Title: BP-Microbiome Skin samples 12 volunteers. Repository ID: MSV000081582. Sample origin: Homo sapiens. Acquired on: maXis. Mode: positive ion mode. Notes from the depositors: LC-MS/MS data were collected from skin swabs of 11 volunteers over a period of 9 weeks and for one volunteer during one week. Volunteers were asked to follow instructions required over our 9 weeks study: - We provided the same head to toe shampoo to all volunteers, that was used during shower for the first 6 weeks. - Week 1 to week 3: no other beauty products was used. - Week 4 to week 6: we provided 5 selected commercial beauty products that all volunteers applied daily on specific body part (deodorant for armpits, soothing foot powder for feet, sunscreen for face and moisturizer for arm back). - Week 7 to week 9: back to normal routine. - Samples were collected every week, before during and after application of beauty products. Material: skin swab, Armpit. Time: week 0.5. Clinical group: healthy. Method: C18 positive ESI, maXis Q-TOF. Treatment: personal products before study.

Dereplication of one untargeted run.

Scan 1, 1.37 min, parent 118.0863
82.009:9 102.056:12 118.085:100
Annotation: Composition C5H12NO2+; not identified further.

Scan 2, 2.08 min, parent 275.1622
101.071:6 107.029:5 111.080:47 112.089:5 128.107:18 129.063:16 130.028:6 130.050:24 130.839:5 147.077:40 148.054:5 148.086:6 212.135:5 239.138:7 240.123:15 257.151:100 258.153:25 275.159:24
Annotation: Ion C12H23N2O5+, likely [M+H]+ of C12H22N2O5; structure open.
Possible structures for C12H22N2O5 [M+H]+ (probability): N(2)-(3-hydroxy-3-methylhexanoyl)-glutamine, CCCC(C)(O)CC(=O)NC(CCC(N)=O)C(=O)O (0.30); 5-amino-2-(3-hydroxyheptanoylamino)-5-oxopentanoic acid, CCCCC(O)CC(=O)NC(CCC(N)=O)C(=O)O (in silico) (0.03); other (0.67)

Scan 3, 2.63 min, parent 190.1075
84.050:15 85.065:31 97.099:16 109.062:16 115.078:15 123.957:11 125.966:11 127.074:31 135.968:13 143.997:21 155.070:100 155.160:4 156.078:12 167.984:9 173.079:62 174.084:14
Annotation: Fragments: 173.079 C8H13O4+, 155.070 C8H11O3+, 85.065 C5H9O+. Composition C8H16NO4+; not identified further.

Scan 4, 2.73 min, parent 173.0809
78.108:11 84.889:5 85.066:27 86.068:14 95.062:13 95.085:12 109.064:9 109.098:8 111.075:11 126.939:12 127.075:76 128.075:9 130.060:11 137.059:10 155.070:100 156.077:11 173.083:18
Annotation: Main product ions: 155.070 C8H11O3+, 127.075 C7H11O2+, 95.085 C7H11+, 85.066 C5H9O+. Ion C8H13O4+, likely [M+H]+ of C8H12O4; structure open.

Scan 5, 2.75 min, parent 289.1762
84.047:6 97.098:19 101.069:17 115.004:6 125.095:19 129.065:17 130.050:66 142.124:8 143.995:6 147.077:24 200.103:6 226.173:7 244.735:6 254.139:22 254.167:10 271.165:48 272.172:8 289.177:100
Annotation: Ion C13H25N2O5+, likely [M+H]+ of C13H24N2O5; structure open.
Possible structures for C13H24N2O5 [M+H]+ (probability): 5-amino-2-(3-hydroxyoctanoylamino)-5-oxopentanoic acid, CCCCCC(O)CC(=O)NC(CCC(N)=O)C(=O)O (in silico) (0.18); CCCCC(C)(O)CC(=O)NC(CCC(N)=O)C(=O)O (0.06); other (0.76)

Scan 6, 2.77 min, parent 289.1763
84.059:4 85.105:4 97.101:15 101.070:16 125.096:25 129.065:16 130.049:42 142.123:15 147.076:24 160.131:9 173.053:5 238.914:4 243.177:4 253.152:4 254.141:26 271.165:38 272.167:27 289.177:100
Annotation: Main product ions: 271.165 C13H23N2O4+, 254.141 C13H20NO4+, 147.076 C5H11N2O3+, 130.049 C5H8NO3+, 125.096 C8H13O+, 101.070 C4H9N2O+. Ion C13H25N2O5+, likely [M+H]+ of C13H24N2O5; structure open.
Possible structures for C13H24N2O5 [M+H]+ (probability): 5-amino-2-(3-hydroxyoctanoylamino)-5-oxopentanoic acid, CCCCCC(O)CC(=O)NC(CCC(N)=O)C(=O)O (in silico) (0.17); CCCCC(C)(O)CC(=O)NC(CCC(N)=O)C(=O)O (0.06); other (0.77)

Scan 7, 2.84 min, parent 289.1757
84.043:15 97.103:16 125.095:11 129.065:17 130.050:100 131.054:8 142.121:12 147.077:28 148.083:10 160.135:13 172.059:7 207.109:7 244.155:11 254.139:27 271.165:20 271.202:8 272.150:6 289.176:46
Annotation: Peaks explained: 147.077 C5H11N2O3+, 130.050 C5H8NO3+. Ion C13H25N2O5+, likely [M+H]+ of C13H24N2O5; structure open.
Possible structures for C13H24N2O5 [M+H]+ (probability): 5-amino-2-(3-hydroxyoctanoylamino)-5-oxopentanoic acid, CCCCCC(O)CC(=O)NC(CCC(N)=O)C(=O)O (in silico) (0.18); CCCCC(C)(O)CC(=O)NC(CCC(N)=O)C(=O)O (0.06); other (0.76)

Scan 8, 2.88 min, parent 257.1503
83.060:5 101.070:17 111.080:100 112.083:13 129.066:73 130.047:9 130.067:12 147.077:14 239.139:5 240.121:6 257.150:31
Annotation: Fragments: 147.077 C5H11N2O3+, 129.066 C5H9N2O2+, 111.080 C7H11O+, 101.070 C4H9N2O+. Ion C12H21N2O4+, likely [M+H]+ of C12H20N2O4; structure open.
Possible structures for C12H20N2O4 [M+H]+ (probability): N(2)-[(2E)-3-methylhex-2-enoyl]-glutamine, CCCC(C)=CC(=O)NC(CCC(N)=O)C(=O)O (0.30); other (0.70)

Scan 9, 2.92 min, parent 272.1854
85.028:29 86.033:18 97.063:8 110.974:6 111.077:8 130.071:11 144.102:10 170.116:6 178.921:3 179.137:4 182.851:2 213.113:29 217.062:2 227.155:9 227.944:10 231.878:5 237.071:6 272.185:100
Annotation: Main product ions: 213.113 C11H17O4+, 144.102 C7H14NO2+, 85.028 C4H5O2+. [M+H]+ of CAR 7:1, C14H25NO4 (rule-based lipid annotation).

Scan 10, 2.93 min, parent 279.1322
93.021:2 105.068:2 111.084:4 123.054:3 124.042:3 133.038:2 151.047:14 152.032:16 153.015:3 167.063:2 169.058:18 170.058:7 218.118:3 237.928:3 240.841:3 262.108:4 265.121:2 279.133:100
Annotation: Ion C12H20N2NaO4+, likely [M+Na]+ of C12H20N2O4; structure open. Likely class: Carboxylic acids and derivatives.

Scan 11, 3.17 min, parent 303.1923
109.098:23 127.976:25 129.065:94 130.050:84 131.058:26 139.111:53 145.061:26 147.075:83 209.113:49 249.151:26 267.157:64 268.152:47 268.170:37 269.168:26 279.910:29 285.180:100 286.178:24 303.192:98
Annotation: Composition C14H27N2O5+; not identified further.
Possible structures for C14H26N2O5 [M+H]+ (probability): CCCCCC(C)(O)CC(=O)NC(CCC(N)=O)C(=O)O (0.08); 3-hydroxynonanoyl glutamine, CCCCCCC(O)CC(=O)NC(CCC(N)=O)C(=O)O (in silico) (0.05); other (0.87)

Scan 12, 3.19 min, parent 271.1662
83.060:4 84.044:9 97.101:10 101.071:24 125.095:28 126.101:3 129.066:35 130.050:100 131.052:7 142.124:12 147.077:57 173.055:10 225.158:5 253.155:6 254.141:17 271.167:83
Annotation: Fragments: 147.077 C5H11N2O3+, 130.050 C5H8NO3+. Lipid FA 8:1 amide of glutamine (C13H22N2O4, [M+H]+), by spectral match.

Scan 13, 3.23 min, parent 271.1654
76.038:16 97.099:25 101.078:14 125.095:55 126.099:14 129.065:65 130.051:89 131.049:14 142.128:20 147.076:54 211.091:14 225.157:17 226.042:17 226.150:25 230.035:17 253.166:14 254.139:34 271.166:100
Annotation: Composition C13H23N2O4+; not identified further. Likely class: Carboxylic acids and derivatives.

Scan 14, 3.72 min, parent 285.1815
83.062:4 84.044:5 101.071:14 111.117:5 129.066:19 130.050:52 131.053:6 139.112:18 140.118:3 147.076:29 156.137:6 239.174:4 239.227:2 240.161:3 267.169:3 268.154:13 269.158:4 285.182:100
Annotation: Fragments: 147.076 C5H11N2O3+, 130.050 C5H8NO3+. Composition C14H25N2O4+; not identified further. Likely class: Carboxylic acids and derivatives.

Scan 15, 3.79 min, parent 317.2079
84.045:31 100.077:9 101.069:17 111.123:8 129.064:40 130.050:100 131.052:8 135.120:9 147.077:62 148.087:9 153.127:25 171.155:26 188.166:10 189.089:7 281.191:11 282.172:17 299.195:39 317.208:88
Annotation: Peaks explained: 299.195 C15H27N2O4+, 147.077 C5H11N2O3+, 130.050 C5H8NO3+, 129.064 C5H9N2O2+. Ion C15H29N2O5+, likely [M+H]+ of C15H28N2O5; structure open. Likely class: Carboxylic acids and derivatives.
Possible structures for C15H28N2O5 [M+H]+ (probability): 3-hydroxydecanoyl glutamine, CCCCCCCC(O)CC(=O)NC(CCC(N)=O)C(=O)O (in silico) (0.12); NC(=O)CCC(NC(=O)CCCCCCCCCO)C(=O)O (in silico) (0.03); other (0.85)

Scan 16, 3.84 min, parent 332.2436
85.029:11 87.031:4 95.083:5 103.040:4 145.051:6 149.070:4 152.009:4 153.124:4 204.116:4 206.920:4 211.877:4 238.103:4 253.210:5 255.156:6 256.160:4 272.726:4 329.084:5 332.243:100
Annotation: Level 3: CAR 10:0;O | C17H33NO5 | [M+H]+. Only the carbons, unsaturation and extra oxygens of the chain are known.

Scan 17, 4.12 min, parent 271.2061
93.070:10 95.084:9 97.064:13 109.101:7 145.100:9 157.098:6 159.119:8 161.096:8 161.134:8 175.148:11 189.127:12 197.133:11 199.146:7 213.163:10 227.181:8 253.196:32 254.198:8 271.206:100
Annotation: Composition C19H27O+; not identified further. Likely class: Steroids and steroid derivatives.

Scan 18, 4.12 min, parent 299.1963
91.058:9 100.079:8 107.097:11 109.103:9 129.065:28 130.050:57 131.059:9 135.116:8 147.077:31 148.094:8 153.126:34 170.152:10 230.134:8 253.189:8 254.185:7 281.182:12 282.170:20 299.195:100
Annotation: Ion C15H27N2O4+, likely [M+H]+ of C15H26N2O4; structure open.

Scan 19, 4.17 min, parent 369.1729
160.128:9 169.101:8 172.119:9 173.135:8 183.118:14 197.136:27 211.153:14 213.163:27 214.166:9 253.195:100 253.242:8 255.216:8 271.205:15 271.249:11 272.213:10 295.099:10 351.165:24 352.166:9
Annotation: Neutral losses: H2O (water) to 351.165. Level 3: C19H28O5S | [M+H]+ | dehydroepiandrosterone sulfate or isomer | CC12CCC3C(CC=C4CC(OS(=O)(=O)O)CCC43C)C1CCC2=O

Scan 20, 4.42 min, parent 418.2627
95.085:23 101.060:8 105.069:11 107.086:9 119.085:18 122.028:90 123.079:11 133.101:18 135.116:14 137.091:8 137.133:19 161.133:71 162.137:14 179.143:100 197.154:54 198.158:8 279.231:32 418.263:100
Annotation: Peaks explained: 179.143 C12H19O+, 122.028 C3H8NO2S+. Ion C21H40NO5S+, likely [M+H]+ of C21H39NO5S; structure open.

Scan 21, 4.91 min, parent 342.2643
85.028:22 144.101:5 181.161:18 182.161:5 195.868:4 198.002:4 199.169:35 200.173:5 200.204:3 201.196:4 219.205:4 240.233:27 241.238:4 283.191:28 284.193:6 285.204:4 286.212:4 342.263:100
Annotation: Assigned ions: 283.191 C16H27O4+, 199.169 C12H23O2+. Fragments are those of a acylcarnitine. Mass fits CAR 12:1, C19H35NO4, as [M+H]+. Double-bond position and branching are not determined.

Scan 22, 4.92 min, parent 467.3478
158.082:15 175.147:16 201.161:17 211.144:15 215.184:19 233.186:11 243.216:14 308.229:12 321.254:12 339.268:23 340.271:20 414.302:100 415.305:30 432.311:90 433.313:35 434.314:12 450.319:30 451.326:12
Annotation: Assigned ions: 450.319 C26H44NO5+, 432.311 C26H42NO4+, 414.302 C26H40NO3+, 339.268 C24H35O+, 201.161 C10H21N2O2+, 175.147 C13H19+. [M+NH4]+ of C26H43NO5: Glycoursodeoxycholic acid, CC(CCC(=O)NCC(=O)O)C1CCC2C3C(O)CC4CC(O)CCC4(C)C3CCC12C, or an isomer much like it. Likely class: Steroids and steroid derivatives.
Possible structures for C26H43NO5 [M+NH4]+ (probability): glycodeoxycholic acid, CC(CCC(=O)NCC(=O)O)C1CCC2C3CCC4CC(O)CCC4(C)C3CC(O)C12C (0.30); Glycoursodeoxycholic acid, CC(CCC(=O)NCC(=O)O)C1CCC2C3C(O)CC4CC(O)CCC4(C)C3CCC12C (0.11); Glycohyodeoxycholic acid, CC(CCC(=O)NCC(=O)O)C1CCC2C3CC(O)C4CC(O)CCC4(C)C3CCC12C (0.07); other (0.52)

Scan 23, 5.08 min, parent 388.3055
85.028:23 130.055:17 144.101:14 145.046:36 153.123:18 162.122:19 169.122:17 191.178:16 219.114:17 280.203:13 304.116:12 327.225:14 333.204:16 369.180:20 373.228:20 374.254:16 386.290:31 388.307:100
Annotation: Assigned ions: 169.122 C10H17O2+, 85.028 C4H5O2+. Lipid: CAR 14:0;O (C21H41NO5, [M+H]+).

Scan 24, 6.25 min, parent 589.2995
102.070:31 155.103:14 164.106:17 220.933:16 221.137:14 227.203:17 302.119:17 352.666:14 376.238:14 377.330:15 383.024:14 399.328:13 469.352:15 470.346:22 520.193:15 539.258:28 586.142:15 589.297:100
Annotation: Unknown.

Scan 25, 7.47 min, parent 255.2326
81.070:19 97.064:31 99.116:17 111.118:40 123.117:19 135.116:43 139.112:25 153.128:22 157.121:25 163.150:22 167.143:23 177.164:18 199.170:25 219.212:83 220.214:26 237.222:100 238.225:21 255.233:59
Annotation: Fragments: 237.222 C16H29O+, 219.212 C16H27+, 135.116 C10H15+. Composition C16H31O2+; not identified further.
